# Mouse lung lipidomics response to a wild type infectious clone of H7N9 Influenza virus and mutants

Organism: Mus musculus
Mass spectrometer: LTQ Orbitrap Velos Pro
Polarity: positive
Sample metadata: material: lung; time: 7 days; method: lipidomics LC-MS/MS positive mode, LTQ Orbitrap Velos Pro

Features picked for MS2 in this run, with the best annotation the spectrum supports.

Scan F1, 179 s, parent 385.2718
91.0538 → 35 [C7H7+],
93.0695 → 36 [C7H9+],
95.0851 → 24 [C7H11+],
105.0694 → 31 [C8H9+],
107.0851 → 23 [C8H11+],
117.0694 → 19 [C9H9+],
119.0849 → 29 [C9H11+],
121.1006 → 14 [C9H13+],
131.0848 → 27 [C10H11+],
133.1004 → 21 [C10H13+],
145.1005 → 20 [C11H13+],
147.1160 → 11 [C11H15+],
159.1159 → 13 [C12H15+],
385.2719 → 100 [C25H37O3+ precursor]
Call: Composition C25H37O3+; not identified further. Confidence 1.00.

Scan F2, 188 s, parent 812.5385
91.0536 → 24 [C7H7+],
93.0695 → 16 [C7H9+],
95.0849 → 45 [C7H11+],
97.1004 → 15 [C7H13+],
105.0693 → 26 [C8H9+],
109.1005 → 20 [C8H13+],
119.0846 → 29 [C9H11+],
121.1005 → 21 [C9H13+],
123.0790 → 14 [C8H11O+],
133.1004 → 22 [C10H13+],
184.0720 → 84 [C5H15NO4P+],
203.1767 → 15,
341.3029 → 100 [C21H41O3+],
627.5331 → 14 [C41H71O4+]
Call: Ion C44H79NO10P+, likely [M+H]+ of C44H78NO10P; structure open. Likely class: Glycerophospholipids. Confidence 0.96.

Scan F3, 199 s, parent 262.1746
116.0701 → 35 [C5H10NO2+],
130.0856 → 8 [C6H12NO2+],
133.0965 → 2 [C5H13N2O2+],
155.1170 → 1,
187.1430 → 1,
198.1225 → 16 [C9H16N3O2+],
213.1220 → 1,
230.1486 → 33 [C10H20N3O3+],
245.1483 → 4 [C11H21N2O4+],
262.1748 → 100 [C11H24N3O4+ precursor]
Call: Ion C11H24N3O4+, likely [M+H]+ of C11H23N3O4; structure open. Likely class: Carboxylic acids and derivatives. Confidence 0.88.
Possible structures for C11H23N3O4 [M+H]+ (probability): COC(=O)NCCCCNCCCNC(=O)OC (in silico) (0.22); something else (0.78)

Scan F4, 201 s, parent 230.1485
98.0594 → 3,
100.0751 → 3,
113.0703 → 3,
116.0700 → 100 [C5H10NO2+],
130.0854 → 12 [C6H12NO2+],
155.1169 → 14 [C8H15N2O+],
171.0641 → 2,
198.1222 → 95 [C9H16N3O2+],
213.1218 → 12 [C10H17N2O3+],
230.1481 → 98 [C10H20N3O3+ precursor]
Call: Composition C10H20N3O3+; not identified further. Confidence 0.98.

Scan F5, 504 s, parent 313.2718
91.0537 → 2 [C7H7+],
95.0850 → 17 [C7H11+],
97.1007 → 5 [C7H13+],
103.0747 → 3 [C5H11O2+],
109.1006 → 13 [C8H13+],
111.0433 → 2 [C6H7O2+],
111.1162 → 2 [C8H15+],
123.1160 → 7 [C9H15+],
129.0535 → 1 [C6H9O3+],
137.1318 → 3 [C10H17+],
151.1470 → 2 [C11H19+],
239.2352 → 4 [C16H31O+],
257.2456 → 15 [C16H33O2+],
313.2719 → 100 [C19H37O3+ precursor]
Call: Composition C19H37O3+; not identified further. Likely class: Glycerolipids. Confidence 1.00.

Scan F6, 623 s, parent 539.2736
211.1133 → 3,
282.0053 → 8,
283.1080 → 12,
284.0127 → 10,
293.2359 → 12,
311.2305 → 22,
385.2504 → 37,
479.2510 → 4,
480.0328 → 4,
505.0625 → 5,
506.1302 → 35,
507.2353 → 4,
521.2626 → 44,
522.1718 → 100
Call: No annotation.

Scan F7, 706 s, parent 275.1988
111.0799 → 21 [C7H11O+],
121.1005 → 2,
123.0797 → 3,
135.0796 → 10 [C9H11O+],
165.1263 → 5 [C11H17O+],
181.1211 → 12 [C11H17O2+],
191.1417 → 100 [C13H19O+],
217.1572 → 4,
219.0406 → 3,
257.1884 → 4,
275.1987 → 25 [C18H27O2+ precursor]
Call: Composition C18H27O2+; not identified further. Confidence 0.99.

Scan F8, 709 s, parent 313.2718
95.0851 → 11 [C7H11+],
97.1007 → 4 [C7H13+],
103.0749 → 2 [C5H11O2+],
109.1006 → 8 [C8H13+],
111.1163 → 1 [C8H15+],
117.0905 → 1 [C6H13O2+],
123.1160 → 4 [C9H15+],
125.1316 → 1 [C9H17+],
137.1316 → 2 [C10H17+],
151.1470 → 1 [C11H19+],
221.2249 → 1 [C16H29+],
239.2354 → 4 [C16H31O+],
257.2458 → 11 [C16H33O2+],
313.2719 → 100 [C19H37O3+ precursor]
Call: Composition C19H37O3+; not identified further. Confidence 1.00.

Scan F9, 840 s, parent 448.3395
93.0696 → 14 [C7H9+],
95.0851 → 23 [C7H11+],
107.0851 → 10 [C8H11+],
109.1008 → 12 [C8H13+],
119.0849 → 10 [C9H11+],
121.1006 → 17 [C9H13+],
133.1005 → 10 [C10H13+],
136.9990 → 11,
144.1011 → 17 [C7H14NO2+],
147.1160 → 11 [C11H15+],
155.0095 → 21,
157.0485 → 14 [C7H9O4+],
313.2721 → 12 [C19H37O3+],
448.3395 → 100 [C27H46NO4+ precursor]
Call: Composition C27H46NO4+; not identified further. Confidence 0.91.

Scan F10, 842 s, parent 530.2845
91.0540 → 10 [C7H7+],
103.0385 → 100 [C4H7O3+],
119.0849 → 21 [C9H11+],
133.0853 → 20 [C6H13O3+],
133.1005 → 11 [C10H13+],
157.0487 → 22 [C7H9O4+],
165.0903 → 14 [C10H13O2+],
203.1783 → 27 [C15H23+],
269.2249 → 18 [C20H29+],
291.2304 → 13 [C19H31O2+],
330.2769 → 11 [C22H36NO+],
359.2047 → 20,
389.2654 → 93 [C24H37O4+],
485.3449 → 11
Call: Ion C26H45NO8P+, likely [M+H]+ of C26H44NO8P; structure open. Likely class: Glycerophospholipids. Confidence 0.96.
Possible structures for C26H44NO8P [M+H]+ (probability): CCCCCC=CCC=CCC=CCC=CCCCC(=O)OCC(COP(=O)(O)OCCN)OC=O (in silico) (0.07); CCCCCC=CCC=CCC=CCC=CCCCC(=O)OC(COC=O)COP(=O)(O)OCCN (in silico) (0.06); something else (0.87)

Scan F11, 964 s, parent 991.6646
104.1066 → 72 [C5H14NO+],
184.0723 → 99 [C5H15NO4P+],
258.1088 → 3,
313.2725 → 3,
478.3267 → 21 [C24H49NO6P+],
496.3372 → 100 [C24H51NO7P+]
Call: Composition C48H101N2O14P2+; not identified further. Likely class: Glycerophospholipids. Confidence 0.99.

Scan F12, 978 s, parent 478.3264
124.9993 → 3 [C2H6O4P+],
163.0147 → 5 [C5H8O4P+],
181.0252 → 2 [C5H10O5P+],
184.0724 → 1 [C5H15NO4P+],
239.2359 → 1 [C16H31O+],
283.2621 → 1 [C18H35O2+],
419.2543 → 18 [C21H40O6P+],
420.2576 → 2,
478.3269 → 100 [C24H49NO6P+ precursor]
Call: Composition C24H49NO6P+; not identified further. Likely class: Glycerophospholipids. Confidence 0.99.

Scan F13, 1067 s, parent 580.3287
184.0200 → 14,
364.2340 → 3,
439.3044 → 100,
440.2463 → 2,
562.3162 → 12 [C31H50NO4P2+]
Call: Formula only (level 4): C31H51NO5P2, [M+H]+.

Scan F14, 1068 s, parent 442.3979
113.0703 → 1 [C5H9N2O+],
116.0700 → 25 [C5H10NO2+],
133.0965 → 1,
155.1169 → 32 [C8H15N2O+],
172.1434 → 24 [C8H18N3O+],
187.1429 → 8 [C9H19N2O2+],
204.1690 → 1 [C9H22N3O2+],
239.2352 → 1,
296.2930 → 22 [C19H38NO+],
310.3088 → 27 [C20H40NO+],
410.3717 → 26 [C24H48N3O2+],
425.3709 → 4 [C25H49N2O3+],
442.3975 → 100 [C25H52N3O3+ precursor]
Call: Best formula C25H51N3O3 as [M+H]+; not identified further.

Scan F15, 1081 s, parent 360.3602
119.0849 → 90 [C9H11+],
240.2672 → 38 [C16H34N+],
360.3604 → 100 [C25H46N+ precursor]
Call: Composition C25H46N+; not identified further. Likely class: Benzene and substituted derivatives. Confidence 1.00.

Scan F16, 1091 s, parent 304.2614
105.0694 → 7 [C8H9+],
119.0848 → 7 [C9H11+],
121.1006 → 10 [C9H13+],
133.1005 → 10 [C10H13+],
135.1159 → 7 [C10H15+],
175.1470 → 10 [C13H19+],
177.1624 → 9 [C13H21+],
189.1624 → 18 [C14H21+],
203.1781 → 36 [C15H23+],
245.2248 → 23 [C18H29+],
259.2405 → 13 [C19H31+],
269.2248 → 46 [C20H29+],
287.2353 → 100 [C20H31O+],
304.2616 → 87 [C20H34NO+ precursor]
Call: Composition C20H34NO+; not identified further. Confidence 1.00.

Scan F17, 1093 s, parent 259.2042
119.0848 → 4 [C9H11+],
123.1160 → 4 [C9H15+],
133.1002 → 2 [C10H13+],
145.1003 → 3 [C11H13+],
159.1158 → 6 [C12H15+],
171.1156 → 3 [C13H15+],
175.1469 → 25 [C13H19+],
185.1311 → 5 [C14H17+],
201.1623 → 10 [C15H21+],
203.1416 → 5 [C14H19O+],
215.1781 → 2 [C16H23+],
217.1936 → 3 [C16H25+],
241.1935 → 11 [C18H25+],
259.2040 → 100 [C18H27O+ precursor]
Call: Composition C18H27O+; not identified further. Likely class: Prenol lipids. Confidence 1.00.

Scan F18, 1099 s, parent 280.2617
95.0852 → 12 [C7H11+],
109.1008 → 12 [C8H13+],
123.1162 → 11 [C9H15+],
135.1160 → 8 [C10H15+],
147.1160 → 7 [C11H15+],
149.1314 → 7 [C11H17+],
151.1472 → 8 [C11H19+],
163.1472 → 8 [C12H19+],
165.1626 → 8 [C12H21+],
179.1784 → 8 [C13H23+],
245.2250 → 58 [C18H29+],
263.2356 → 86 [C18H31O+],
265.0184 → 11,
280.2619 → 100 [C18H34NO+ precursor]
Call: Composition C18H34NO+; not identified further. Likely class: Fatty Acyls. Confidence 1.00.

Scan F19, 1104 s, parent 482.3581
104.1065 → 100 [C5H14NO+],
105.1098 → 2,
124.9991 → 3 [C2H6O4P+],
167.9788 → 2,
184.0722 → 17 [C5H15NO4P+],
240.0979 → 3 [C8H19NO5P+],
421.2070 → 4,
482.3560 → 81 [C24H53NO6P+ precursor]
Call: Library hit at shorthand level: LPC O-16:0 | C24H52NO6P | [M+H]+. Could also be PC O-16:0. Compound class: ether lysophosphatidylcholine.

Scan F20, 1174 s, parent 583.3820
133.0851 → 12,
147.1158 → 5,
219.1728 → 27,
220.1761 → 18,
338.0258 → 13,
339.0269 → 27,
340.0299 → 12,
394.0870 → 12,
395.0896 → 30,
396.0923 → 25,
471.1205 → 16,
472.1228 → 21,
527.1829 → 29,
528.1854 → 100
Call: Unknown.

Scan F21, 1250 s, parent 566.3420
95.0851 → 14 [C7H11+],
97.1007 → 7 [C7H13+],
109.1007 → 11 [C8H13+],
110.0594 → 9 [C6H8NO+],
111.1160 → 5 [C8H15+],
123.1162 → 6 [C9H15+],
124.9991 → 3,
155.0095 → 4,
159.0640 → 13 [C7H11O4+],
184.0721 → 72 [C5H15NO4P+],
267.2668 → 5 [C18H35O+],
310.3084 → 7 [C20H40NO+],
341.3026 → 12 [C21H41O3+],
425.3238 → 100 [C25H45O5+]
Call: Composition C27H53NO9P+; not identified further. Confidence 1.00.

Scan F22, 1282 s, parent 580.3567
95.0851 → 7 [C7H11+],
97.1007 → 4 [C7H13+],
99.0436 → 16 [C5H7O2+],
109.1006 → 5 [C8H13+],
123.1160 → 4,
124.0749 → 10 [C7H10NO+],
173.0796 → 7 [C8H13O4+],
184.0721 → 15 [C5H15NO4P+],
267.2663 → 6 [C18H35O+],
310.3094 → 3,
341.3029 → 6 [C21H41O3+],
395.3128 → 17 [C24H43O4+],
439.3389 → 100 [C26H47O5+],
524.2619 → 3
Call: Composition C28H55NO9P+; not identified further. Likely class: Glycerophospholipids. Confidence 0.99.

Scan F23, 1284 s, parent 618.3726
95.0851 → 6 [C7H11+],
97.1005 → 5 [C7H13+],
109.0641 → 8 [C7H9O+],
109.1004 → 4 [C8H13+],
123.1162 → 3,
137.0588 → 70 [C8H9O2+],
180.1001 → 4 [C10H14NO2+],
184.0719 → 4 [C5H15NO4P+],
193.0842 → 4 [C11H13O3+],
211.0951 → 5 [C11H15O4+],
267.2663 → 4 [C18H35O+],
341.3024 → 13 [C21H41O3+],
395.3140 → 6 [C24H43O4+],
477.3544 → 100 [C29H49O5+]
Call: Composition C31H57NO9P+; not identified further. Likely class: Glycerophospholipids. Confidence 0.96.

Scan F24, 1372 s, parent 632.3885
95.0852 → 3,
109.0644 → 32 [C7H9O+],
109.1007 → 2,
123.0799 → 3,
133.0642 → 3,
151.0746 → 17 [C9H11O2+],
155.0096 → 2,
169.0851 → 17 [C9H13O3+],
225.1107 → 21 [C12H17O4+],
267.2667 → 3,
310.3089 → 3,
341.3032 → 18 [C21H41O3+],
491.3707 → 100 [C30H51O5+]
Call: Composition C32H59NO9P+; not identified further. Likely class: Glycerophospholipids. Confidence 0.92.

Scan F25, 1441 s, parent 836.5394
91.0538 → 12 [C7H7+],
93.0694 → 9 [C7H9+],
95.0850 → 11 [C7H11+],
105.0693 → 8 [C8H9+],
109.1005 → 10 [C8H13+],
117.0693 → 7 [C9H9+],
119.0845 → 9 [C9H11+],
120.9654 → 13,
131.0848 → 11 [C10H11+],
145.0999 → 7 [C11H13+],
184.0719 → 100 [C5H15NO4P+],
207.9965 → 24,
341.3030 → 14 [C21H41O3+],
651.5339 → 11 [C43H71O4+]
Call: Ion C46H79NO10P+, likely [M+H]+ of C46H78NO10P; structure open. Likely class: Glycerophospholipids. Confidence 0.95.

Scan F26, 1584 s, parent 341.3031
95.0852 → 5 [C7H11+],
97.1008 → 3 [C7H13+],
109.1007 → 4 [C8H13+],
111.1163 → 2 [C8H15+],
123.1161 → 3 [C9H15+],
137.1317 → 1 [C10H17+],
249.2563 → 1 [C18H33+],
267.2664 → 2 [C18H35O+],
285.2773 → 6 [C18H37O2+],
324.9852 → 3,
341.3033 → 100 [C21H41O3+ precursor]
Call: Composition C21H41O3+; not identified further. Confidence 1.00.

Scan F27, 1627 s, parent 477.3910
123.0800 → 14 [C8H11O+],
125.0591 → 22 [C7H9O2+],
127.0748 → 64 [C7H11O2+],
139.0747 → 100 [C8H11O2+],
177.0901 → 26 [C11H13O2+],
249.1471 → 15 [C15H21O3+],
301.2875 → 19 [C22H37+],
319.2982 → 35 [C22H39O+],
347.3288 → 22 [C24H43O+],
399.3600 → 14 [C28H47O+],
403.3555 → 14 [C27H47O2+],
417.3707 → 83 [C28H49O2+],
427.3547 → 18 [C29H47O2+],
445.3654 → 93 [C29H49O3+]
Call: Composition C30H53O4+; not identified further. Confidence 0.99.

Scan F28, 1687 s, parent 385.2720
91.0538 → 100 [C7H7+],
93.0695 → 96 [C7H9+],
95.0851 → 59 [C7H11+],
105.0694 → 77 [C8H9+],
107.0850 → 54 [C8H11+],
117.0693 → 47 [C9H9+],
119.0848 → 73 [C9H11+],
121.1005 → 38 [C9H13+],
131.0847 → 68 [C10H11+],
133.1003 → 51 [C10H13+],
145.1003 → 47 [C11H13+],
159.1158 → 27 [C12H15+],
324.3242 → 37,
385.2710 → 80 [C25H37O3+ precursor]
Call: Composition C25H37O3+; not identified further. Confidence 1.00.

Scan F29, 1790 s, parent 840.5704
95.0852 → 4 [C7H11+],
184.0721 → 100 [C5H15NO4P+],
207.9966 → 5,
219.1731 → 4,
282.1446 → 6 [C11H25NO5P+],
341.3038 → 8 [C21H41O3+],
398.1657 → 5,
399.1700 → 5 [C23H28O4P+],
602.3147 → 4,
603.3200 → 14,
621.3293 → 7,
622.3311 → 4,
655.5601 → 28 [C43H75O4+],
699.5085 → 5 [C43H72O5P+]
Call: Ion C46H83NO10P+, likely [M+H]+ of C46H82NO10P; structure open. Likely class: Glycerophospholipids. Confidence 0.98.

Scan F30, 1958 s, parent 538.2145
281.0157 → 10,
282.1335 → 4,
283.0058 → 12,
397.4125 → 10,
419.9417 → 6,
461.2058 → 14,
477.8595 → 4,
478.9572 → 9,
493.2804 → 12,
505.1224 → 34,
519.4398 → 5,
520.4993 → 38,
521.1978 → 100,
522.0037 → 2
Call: Unassigned.

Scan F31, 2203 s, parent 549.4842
95.0852 → 46 [C7H11+],
97.1008 → 20 [C7H13+],
107.0851 → 7 [C8H11+],
109.1007 → 31 [C8H13+],
111.1163 → 11 [C8H15+],
121.1006 → 26 [C9H13+],
123.1162 → 21 [C9H15+],
135.1161 → 21 [C10H15+],
137.1318 → 13 [C10H17+],
149.1317 → 10 [C11H17+],
219.2094 → 9 [C16H27+],
237.2198 → 21 [C16H29O+],
239.2356 → 13 [C16H31O+],
549.4844 → 100 [C35H65O4+ precursor]
Call: Composition C35H65O4+; not identified further. Likely class: Glycerolipids. Confidence 0.99.

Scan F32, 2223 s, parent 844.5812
91.0537 → 11 [C7H7+],
93.0695 → 14 [C7H9+],
95.0852 → 20 [C7H11+],
98.0595 → 27 [C5H8NO+],
107.0848 → 10 [C8H11+],
109.1004 → 12 [C8H13+],
121.1003 → 12 [C9H13+],
131.0847 → 14 [C10H11+],
135.1157 → 11 [C10H15+],
184.0720 → 100 [C5H15NO4P+],
270.0721 → 14 [C8H17NO7P+],
339.2867 → 35 [C21H39O3+],
385.2709 → 19,
649.5148 → 93
Call: Level 4: C49H83NO8P+.

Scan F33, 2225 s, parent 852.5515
94.0067 → 4,
111.8996 → 4,
183.0522 → 4,
184.0720 → 100 [C5H15NO4P+],
188.0915 → 4,
222.0121 → 13,
266.9584 → 4,
273.1329 → 4,
281.9284 → 4,
313.2720 → 30 [C19H37O3+],
361.2708 → 5 [C23H37O3+],
506.1319 → 4,
599.4990 → 37 [C39H67O4+],
664.0547 → 4
Call: [M+H]+ of PC 42:11, C50H78NO8P (rule-based lipid annotation).
